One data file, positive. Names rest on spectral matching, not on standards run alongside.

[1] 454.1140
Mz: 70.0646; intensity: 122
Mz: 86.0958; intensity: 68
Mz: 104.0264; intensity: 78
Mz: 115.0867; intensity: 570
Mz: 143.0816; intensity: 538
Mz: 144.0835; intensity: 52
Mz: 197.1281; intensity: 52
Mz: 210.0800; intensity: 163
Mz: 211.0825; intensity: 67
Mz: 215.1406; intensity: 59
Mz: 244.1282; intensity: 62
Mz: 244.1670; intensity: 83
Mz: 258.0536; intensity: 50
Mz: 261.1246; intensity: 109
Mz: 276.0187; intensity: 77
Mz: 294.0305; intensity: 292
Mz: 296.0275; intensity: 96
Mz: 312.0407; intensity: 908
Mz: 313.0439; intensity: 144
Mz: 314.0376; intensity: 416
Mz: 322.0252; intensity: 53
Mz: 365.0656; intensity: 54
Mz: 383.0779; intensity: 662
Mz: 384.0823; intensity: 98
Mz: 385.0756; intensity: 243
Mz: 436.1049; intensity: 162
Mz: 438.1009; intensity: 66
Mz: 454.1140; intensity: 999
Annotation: Ion C17H26Cl2N3O7+, likely [M+H]+ of C17H25Cl2N3O7; structure open. It comes off at 1.2 min.
Structure candidates for C17H25Cl2N3O7 [M+H]+, most likely first: CC(N)C(=O)NC(C)C(=O)NC1C2C(=C(O)OC1(C)C(Cl)Cl)C(=O)CC(O)C2O (in silico) (0.09); CC(N)C(=O)CC(NC1C2C(C(=O)CC(O)C2O)C(=O)OC1(C)C(Cl)Cl)C(N)=O (0.08); not listed (0.83)
Annotated peaks: m/z 70.0646 C4H8N+; m/z 86.0958 C5H12N+; m/z 104.0264 C4H7ClN+; m/z 115.0867 C5H11N2O+; m/z 143.0816 C6H11N2O2+; m/z 197.1281 C10H17N2O2+; m/z 210.0800 C10H13ClN3+; m/z 244.1282 C10H18N3O4+; m/z 258.0536 C11H13ClNO4+ loss of C6H13ClN2O3; m/z 261.1246 C13H22ClO3+ loss of C4H4ClN3O4; m/z 276.0187 C11H12Cl2NO3+ loss of C6H14N2O4; m/z 294.0305 C11H14Cl2NO4+ loss of C6H12N2O3; m/z 296.0275 C8H11ClN3O7+ loss of C9H15Cl; m/z 312.0407 C11H16Cl2NO5+ loss of C6H10N2O2; m/z 322.0252 C12H14Cl2NO5+ loss of C5H12N2O2; m/z 365.0656 C14H19Cl2N2O5+ loss of C3H7NO2; m/z 383.0779 C14H21Cl2N2O6+ loss of C3H5NO; m/z 436.1049 C17H24Cl2N3O6+ loss of H2O; m/z 454.1140 C17H26Cl2N3O7+ precursor

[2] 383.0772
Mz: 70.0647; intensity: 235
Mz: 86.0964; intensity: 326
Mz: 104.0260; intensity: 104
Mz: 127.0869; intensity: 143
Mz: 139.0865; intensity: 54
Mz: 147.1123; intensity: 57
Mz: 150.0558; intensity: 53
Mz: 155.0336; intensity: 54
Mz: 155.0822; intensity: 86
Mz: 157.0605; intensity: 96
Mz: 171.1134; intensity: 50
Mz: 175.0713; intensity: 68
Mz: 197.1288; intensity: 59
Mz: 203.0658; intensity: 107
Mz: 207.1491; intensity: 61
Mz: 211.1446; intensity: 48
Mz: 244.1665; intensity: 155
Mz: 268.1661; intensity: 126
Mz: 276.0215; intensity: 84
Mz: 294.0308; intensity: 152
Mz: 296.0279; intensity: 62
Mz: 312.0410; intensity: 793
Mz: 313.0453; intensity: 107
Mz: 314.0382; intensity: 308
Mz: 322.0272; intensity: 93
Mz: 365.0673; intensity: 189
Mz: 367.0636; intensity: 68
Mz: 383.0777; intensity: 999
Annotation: Ion C14H21Cl2N2O6+, likely [M+H]+ of C14H20Cl2N2O6; structure open. Class: Benzopyrans. It comes off at 1.1 min.
Structure candidates for C14H20Cl2N2O6 [M+H]+, most likely first: Bactobolin, CC(N)C(=O)NC1C2C(=C(O)CC(O)C2O)C(=O)OC1(C)C(Cl)Cl (0.53); not listed (0.47)
Annotated peaks: m/z 70.0647 C4H8N+; m/z 86.0964 C5H12N+; m/z 104.0260 C4H7ClN+; m/z 127.0869 C6H11N2O+; m/z 139.0865 C7H11N2O+; m/z 147.1123 C6H15N2O2+; m/z 150.0558 C8H8NO2+; m/z 155.0336 C7H7O4+; m/z 155.0822 C7H11N2O2+; m/z 157.0605 C6H9N2O3+; m/z 171.1134 C8H15N2O2+; m/z 175.0713 C6H11N2O4+; m/z 197.1288 C10H17N2O2+ loss of C4H4Cl2O4; m/z 203.0658 C7H11N2O5+ loss of C7H10Cl2O; m/z 207.1491 C12H19N2O+ loss of C2H2Cl2O5; m/z 211.1446 C11H19N2O2+ loss of C3H2Cl2O4; m/z 312.0410 C11H16Cl2NO5+ loss of C3H5NO; m/z 365.0673 C14H19Cl2N2O5+ loss of H2O; m/z 383.0777 C14H21Cl2N2O6+ precursor

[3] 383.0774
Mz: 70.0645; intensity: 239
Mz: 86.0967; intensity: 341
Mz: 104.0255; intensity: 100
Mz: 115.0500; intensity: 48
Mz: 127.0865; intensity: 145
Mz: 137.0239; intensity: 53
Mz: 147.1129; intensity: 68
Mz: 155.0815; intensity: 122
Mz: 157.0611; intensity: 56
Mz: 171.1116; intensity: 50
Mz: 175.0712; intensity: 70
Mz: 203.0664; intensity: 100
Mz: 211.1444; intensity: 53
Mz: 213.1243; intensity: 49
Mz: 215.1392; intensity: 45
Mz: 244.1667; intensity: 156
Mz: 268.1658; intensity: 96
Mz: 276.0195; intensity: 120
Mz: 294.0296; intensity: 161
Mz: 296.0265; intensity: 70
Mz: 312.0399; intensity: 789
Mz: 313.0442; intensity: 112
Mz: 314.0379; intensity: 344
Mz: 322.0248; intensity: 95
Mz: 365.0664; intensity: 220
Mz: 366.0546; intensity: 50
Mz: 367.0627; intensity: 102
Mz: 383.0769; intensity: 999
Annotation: Ion C14H21Cl2N2O6+, likely [M+H]+ of C14H20Cl2N2O6; structure open. Class: Benzopyrans. It comes off at 1.1 min.
Structure candidates for C14H20Cl2N2O6 [M+H]+, most likely first: Bactobolin, CC(N)C(=O)NC1C2C(=C(O)CC(O)C2O)C(=O)OC1(C)C(Cl)Cl (0.53); not listed (0.47)
Annotated peaks: m/z 70.0645 C4H8N+; m/z 86.0967 C5H12N+; m/z 104.0255 C4H7ClN+; m/z 115.0500 C4H7N2O2+; m/z 127.0865 C6H11N2O+; m/z 137.0239 C7H5O3+; m/z 147.1129 C6H15N2O2+; m/z 155.0815 C7H11N2O2+; m/z 157.0611 C6H9N2O3+; m/z 175.0712 C6H11N2O4+; m/z 203.0664 C7H11N2O5+ loss of C7H10Cl2O; m/z 211.1444 C11H19N2O2+ loss of C3H2Cl2O4; m/z 215.1392 C10H19N2O3+ loss of C4H2Cl2O3; m/z 276.0195 C11H12Cl2NO3+ loss of C3H9NO3; m/z 294.0296 C11H14Cl2NO4+ loss of C3H7NO2; m/z 312.0399 C11H16Cl2NO5+ loss of C3H5NO; m/z 322.0248 C12H14Cl2NO5+ loss of C2H7NO; m/z 365.0664 C14H19Cl2N2O5+ loss of H2O; m/z 383.0769 C14H21Cl2N2O6+ precursor

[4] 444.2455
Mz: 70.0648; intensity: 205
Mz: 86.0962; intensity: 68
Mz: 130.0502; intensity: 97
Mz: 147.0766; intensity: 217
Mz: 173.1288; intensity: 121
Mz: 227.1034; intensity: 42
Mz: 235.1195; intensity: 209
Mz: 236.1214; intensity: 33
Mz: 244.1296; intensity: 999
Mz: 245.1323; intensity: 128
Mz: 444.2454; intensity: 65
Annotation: Ion C19H34N5O7+, likely [M+H]+ of C19H33N5O7; structure open. It comes off at 1.2 min.
Structure candidates for C19H33N5O7 [M+H]+, most likely first: CCC(C)C(NC(=O)C(N)CO)C(=O)N1CCCC1C(=O)NC(CCC(N)=O)C(=O)O (in silico) (0.13); CC(C)CC(NC(=O)C(N)CO)C(=O)N1CCCC1C(=O)NC(CCC(N)=O)C(=O)O (in silico) (0.06); not listed (0.81)
Annotated peaks: m/z 70.0648 C4H8N+; m/z 86.0962 C5H12N+; m/z 130.0502 C5H8NO3+; m/z 147.0766 C5H11N2O3+; m/z 173.1288 C8H17N2O2+; m/z 227.1034 C10H15N2O4+; m/z 235.1195 C11H15N4O2+; m/z 244.1296 C10H18N3O4+; m/z 444.2454 C19H34N5O7+ precursor

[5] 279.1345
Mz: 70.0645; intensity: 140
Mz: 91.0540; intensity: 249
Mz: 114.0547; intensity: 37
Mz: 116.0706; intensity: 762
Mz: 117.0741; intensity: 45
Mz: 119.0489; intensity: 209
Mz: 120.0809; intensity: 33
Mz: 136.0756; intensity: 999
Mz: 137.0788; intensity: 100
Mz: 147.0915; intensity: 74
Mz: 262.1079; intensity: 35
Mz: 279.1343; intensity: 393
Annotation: Level 2: tyrosyl-proline | C14H18N2O4 | [M+H]+ | c1(O)ccc(CC(N)C(=O)N2CCCC2C(=O)O)cc1. Compound class: Carboxylic acids and derivatives. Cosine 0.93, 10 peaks. It comes off at 1.0 min.
Annotated peaks: m/z 70.0645 C4H8N+ pyrrolinium (proline/pyrrolidine immonium); m/z 91.0540 C7H7+ benzyl/tropylium; m/z 114.0547 C5H8NO2+ from *N1CCCC1C(=O)O; m/z 116.0706 C5H10NO2+ from *N1CCCC1C(=O)O; m/z 119.0489 C8H7O+ loss of C6H12N2O3; m/z 136.0756 C8H10NO+ tyrosine immonium; m/z 147.0915 C9H11N2+ loss of C5H8O4; m/z 262.1079 C14H16NO4+ loss of NH3; m/z 279.1343 C14H19N2O4+ precursor

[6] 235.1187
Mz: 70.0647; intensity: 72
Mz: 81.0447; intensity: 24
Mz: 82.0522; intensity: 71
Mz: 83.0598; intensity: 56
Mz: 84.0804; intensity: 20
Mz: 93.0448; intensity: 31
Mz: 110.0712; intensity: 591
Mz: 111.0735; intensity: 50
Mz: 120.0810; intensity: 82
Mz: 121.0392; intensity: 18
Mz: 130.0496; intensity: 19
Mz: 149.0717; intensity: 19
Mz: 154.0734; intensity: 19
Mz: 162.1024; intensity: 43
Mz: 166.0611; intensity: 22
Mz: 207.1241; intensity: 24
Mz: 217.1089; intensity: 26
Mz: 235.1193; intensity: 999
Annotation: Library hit: Cyclo(his-pro); C11H14N4O2; [M+H]+; O=C1NC(Cc2cnc[nH]2)C(=O)N2CCCC12. (Organic acids and derivatives / Carboxylic acids and derivatives). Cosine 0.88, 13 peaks. It comes off at 1.1 min.
Annotated peaks: m/z 70.0647 C4H8N+ loss of C7H7N3O2; m/z 81.0447 C4H5N2+ loss of C7H10N2O2; m/z 83.0598 C4H7N2+ loss of C7H8N2O2; m/z 93.0448 C5H5N2+ loss of C6H10N2O2; m/z 110.0712 C5H8N3+ loss of C6H7NO2; m/z 121.0392 C6H5N2O+ loss of C5H10N2O; m/z 149.0717 C8H9N2O+ loss of C3H6N2O; m/z 162.1024 C9H12N3+ loss of C2H3NO2; m/z 166.0611 C7H8N3O2+ loss of C4H7N; m/z 207.1241 C10H15N4O+ loss of CO; m/z 217.1089 C11H13N4O+ loss of H2O; m/z 235.1193 C11H15N4O2+ precursor

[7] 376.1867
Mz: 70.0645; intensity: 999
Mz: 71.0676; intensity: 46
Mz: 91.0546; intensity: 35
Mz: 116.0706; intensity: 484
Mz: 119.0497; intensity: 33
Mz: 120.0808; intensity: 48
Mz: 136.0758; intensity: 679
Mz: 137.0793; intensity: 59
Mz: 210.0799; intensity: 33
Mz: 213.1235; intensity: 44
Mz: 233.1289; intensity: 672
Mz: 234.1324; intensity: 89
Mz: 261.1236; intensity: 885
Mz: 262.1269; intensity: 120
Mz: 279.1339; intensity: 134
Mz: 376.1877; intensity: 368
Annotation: Ion C19H26N3O5+, likely [M+H]+ of C19H25N3O5; structure open. It comes off at 1.1 min.
Structure candidates for C19H25N3O5 [M+H]+, most likely first: Pro-Tyr-Pro, O=C(NC(Cc1ccc(O)cc1)C(=O)N1CCCC1C(=O)O)C1CCCN1 (0.46); Tyr-Pro-Pro, NC(Cc1ccc(O)cc1)C(=O)N1CCCC1C(=O)N1CCCC1C(=O)O (0.06); not listed (0.48)
Annotated peaks: m/z 70.0645 C4H8N+; m/z 116.0706 C5H10NO2+; m/z 120.0808 C8H10N+; m/z 136.0758 C8H10NO+; m/z 213.1235 C10H17N2O3+ loss of C9H9NO2; m/z 233.1289 C13H17N2O2+ loss of C6H9NO3; m/z 261.1236 C14H17N2O3+ loss of C5H9NO2; m/z 279.1339 C14H19N2O4+ loss of C5H7NO; m/z 376.1877 C19H26N3O5+ precursor

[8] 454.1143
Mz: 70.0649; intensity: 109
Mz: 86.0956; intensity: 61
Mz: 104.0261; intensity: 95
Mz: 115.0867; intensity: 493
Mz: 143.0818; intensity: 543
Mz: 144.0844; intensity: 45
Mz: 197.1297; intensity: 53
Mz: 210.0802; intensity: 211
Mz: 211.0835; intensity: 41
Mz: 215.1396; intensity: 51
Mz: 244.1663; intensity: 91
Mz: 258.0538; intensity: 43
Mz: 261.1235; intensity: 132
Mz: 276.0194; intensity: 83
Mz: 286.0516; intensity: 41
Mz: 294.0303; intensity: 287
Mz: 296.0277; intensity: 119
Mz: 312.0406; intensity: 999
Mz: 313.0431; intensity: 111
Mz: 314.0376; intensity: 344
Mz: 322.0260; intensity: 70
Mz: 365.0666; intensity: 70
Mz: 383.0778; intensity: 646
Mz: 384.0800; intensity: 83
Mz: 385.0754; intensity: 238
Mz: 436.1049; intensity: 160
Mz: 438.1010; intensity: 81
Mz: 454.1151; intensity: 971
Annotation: Ion C17H26Cl2N3O7+, likely [M+H]+ of C17H25Cl2N3O7; structure open. It comes off at 1.2 min.
Structure candidates for C17H25Cl2N3O7 [M+H]+, most likely first: CC(N)C(=O)NC(C)C(=O)NC1C2C(=C(O)OC1(C)C(Cl)Cl)C(=O)CC(O)C2O (in silico) (0.09); CC(N)C(=O)CC(NC1C2C(C(=O)CC(O)C2O)C(=O)OC1(C)C(Cl)Cl)C(N)=O (0.08); not listed (0.83)
Annotated peaks: m/z 70.0649 C4H8N+; m/z 86.0956 C5H12N+; m/z 104.0261 C4H7ClN+; m/z 115.0867 C5H11N2O+; m/z 143.0818 C6H11N2O2+; m/z 215.1396 C10H19N2O3+; m/z 244.1663 C11H22N3O3+; m/z 261.1235 C14H17N2O3+ loss of C3H9Cl2NO4; m/z 276.0194 C11H12Cl2NO3+ loss of C6H14N2O4; m/z 286.0516 C12H14Cl2N3O+ loss of C5H12O6; m/z 294.0303 C11H14Cl2NO4+ loss of C6H12N2O3; m/z 296.0277 C8H11ClN3O7+ loss of C9H15Cl; m/z 312.0406 C11H16Cl2NO5+ loss of C6H10N2O2; m/z 365.0666 C14H19Cl2N2O5+ loss of C3H7NO2; m/z 383.0778 C14H21Cl2N2O6+ loss of C3H5NO; m/z 436.1049 C17H24Cl2N3O6+ loss of H2O; m/z 454.1151 C17H26Cl2N3O7+ precursor

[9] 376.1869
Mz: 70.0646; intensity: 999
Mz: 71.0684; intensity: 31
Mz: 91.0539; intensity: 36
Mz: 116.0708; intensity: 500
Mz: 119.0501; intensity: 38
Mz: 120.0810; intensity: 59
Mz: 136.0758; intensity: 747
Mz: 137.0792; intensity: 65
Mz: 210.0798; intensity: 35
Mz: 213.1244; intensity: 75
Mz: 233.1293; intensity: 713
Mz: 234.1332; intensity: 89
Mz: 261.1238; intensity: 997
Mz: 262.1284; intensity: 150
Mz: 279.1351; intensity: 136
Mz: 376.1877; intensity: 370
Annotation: Ion C19H26N3O5+, likely [M+H]+ of C19H25N3O5; structure open. It comes off at 1.1 min.
Structure candidates for C19H25N3O5 [M+H]+, most likely first: Pro-Tyr-Pro, O=C(NC(Cc1ccc(O)cc1)C(=O)N1CCCC1C(=O)O)C1CCCN1 (0.46); Tyr-Pro-Pro, NC(Cc1ccc(O)cc1)C(=O)N1CCCC1C(=O)N1CCCC1C(=O)O (0.06); not listed (0.48)
Annotated peaks: m/z 70.0646 C4H8N+; m/z 116.0708 C5H10NO2+; m/z 120.0810 C8H10N+; m/z 136.0758 C8H10NO+; m/z 233.1293 C13H17N2O2+ loss of C6H9NO3; m/z 261.1238 C14H17N2O3+ loss of C5H9NO2; m/z 376.1877 C19H26N3O5+ precursor

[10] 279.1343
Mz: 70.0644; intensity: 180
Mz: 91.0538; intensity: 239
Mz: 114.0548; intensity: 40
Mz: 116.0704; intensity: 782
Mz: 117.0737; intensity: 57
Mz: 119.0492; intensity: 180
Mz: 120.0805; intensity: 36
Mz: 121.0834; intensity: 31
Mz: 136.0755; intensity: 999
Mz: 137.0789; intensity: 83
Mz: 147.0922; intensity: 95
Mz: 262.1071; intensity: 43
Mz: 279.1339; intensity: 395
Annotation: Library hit: tyrosyl-proline; C14H18N2O4; [M+H]+; NC(Cc1ccc(O)cc1)C(=O)N1CCCC1C(=O)O. Belongs to Organic acids and derivatives > Carboxylic acids and derivatives. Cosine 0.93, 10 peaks. It comes off at 1.1 min.
Annotated peaks: m/z 70.0644 C4H8N+ pyrrolinium (proline/pyrrolidine immonium); m/z 91.0538 C7H7+ benzyl/tropylium; m/z 114.0548 C5H8NO2+ from *N1CCCC1C(=O)O; m/z 116.0704 C5H10NO2+ from *N1CCCC1C(=O)O; m/z 119.0492 C8H7O+ loss of C6H12N2O3; m/z 136.0755 C8H10NO+ tyrosine immonium; m/z 147.0922 C9H11N2+ loss of C5H8O4; m/z 262.1071 C14H16NO4+ loss of NH3; m/z 279.1339 C14H19N2O4+ precursor

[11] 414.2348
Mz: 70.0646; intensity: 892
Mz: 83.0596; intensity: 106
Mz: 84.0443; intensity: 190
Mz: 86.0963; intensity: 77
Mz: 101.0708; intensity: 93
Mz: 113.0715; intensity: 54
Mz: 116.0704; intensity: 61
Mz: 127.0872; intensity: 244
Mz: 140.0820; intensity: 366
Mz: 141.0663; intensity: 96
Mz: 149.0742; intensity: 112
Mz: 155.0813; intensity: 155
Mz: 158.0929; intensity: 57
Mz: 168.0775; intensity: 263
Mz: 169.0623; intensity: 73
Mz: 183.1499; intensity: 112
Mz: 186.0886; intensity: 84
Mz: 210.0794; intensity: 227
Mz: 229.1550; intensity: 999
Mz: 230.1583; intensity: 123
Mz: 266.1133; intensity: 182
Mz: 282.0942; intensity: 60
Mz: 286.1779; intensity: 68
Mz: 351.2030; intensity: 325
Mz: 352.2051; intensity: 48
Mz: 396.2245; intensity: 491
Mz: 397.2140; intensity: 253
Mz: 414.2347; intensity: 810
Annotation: Ion C18H32N5O6+, likely [M+H]+ of C18H31N5O6; structure open. Class: Polypeptides. It comes off at 1.2 min.
Annotated peaks: m/z 70.0646 C4H8N+; m/z 83.0596 C4H7N2+; m/z 84.0443 C4H6NO+; m/z 86.0963 C5H12N+; m/z 101.0708 C4H9N2O+; m/z 113.0715 C5H9N2O+; m/z 116.0704 C5H10NO2+; m/z 127.0872 C6H11N2O+; m/z 140.0820 C6H10N3O+; m/z 141.0663 C6H9N2O2+; m/z 155.0813 C7H11N2O2+; m/z 158.0929 C6H12N3O2+; m/z 168.0775 C7H10N3O2+; m/z 183.1499 C10H19N2O+; m/z 210.0794 C13H10N2O+•; m/z 229.1550 C11H21N2O3+ loss of C7H11N3O3; m/z 266.1133 C12H16N3O4+ loss of C6H16N2O2; m/z 351.2030 C17H27N4O4+ loss of CH5NO2; m/z 396.2245 C18H30N5O5+ loss of H2O; m/z 414.2347 C18H32N5O6+ precursor

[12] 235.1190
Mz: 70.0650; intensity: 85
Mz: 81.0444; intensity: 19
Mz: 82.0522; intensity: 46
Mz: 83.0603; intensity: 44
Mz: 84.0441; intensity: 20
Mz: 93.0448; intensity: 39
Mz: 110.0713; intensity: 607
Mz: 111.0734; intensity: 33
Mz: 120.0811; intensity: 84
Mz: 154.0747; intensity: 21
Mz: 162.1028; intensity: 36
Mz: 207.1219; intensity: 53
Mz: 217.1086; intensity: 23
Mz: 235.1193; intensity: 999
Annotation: [M+H]+ of Cyclo(his-pro) (C11H14N4O2); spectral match. O=C1NC(Cc2cnc[nH]2)C(=O)N2CCCC12. Belongs to Organic acids and derivatives > Carboxylic acids and derivatives. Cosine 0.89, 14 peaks. It comes off at 1.2 min.
Annotated peaks: m/z 70.0650 C4H8N+ loss of C7H7N3O2; m/z 81.0444 C4H5N2+ loss of C7H10N2O2; m/z 83.0603 C4H7N2+ loss of C7H8N2O2; m/z 93.0448 C5H5N2+ loss of C6H10N2O2; m/z 110.0713 C5H8N3+ loss of C6H7NO2; m/z 162.1028 C9H12N3+ loss of C2H3NO2; m/z 217.1086 C11H13N4O+ loss of H2O; m/z 235.1193 C11H15N4O2+ precursor

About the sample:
Sample origin: Burkholderia thailandensis
Mass spectrometer: impact II
Preparation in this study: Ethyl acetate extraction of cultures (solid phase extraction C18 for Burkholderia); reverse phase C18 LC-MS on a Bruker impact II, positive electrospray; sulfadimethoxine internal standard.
Material: bacterial culture extract
Extract: ethyl acetate (100%)
Accession: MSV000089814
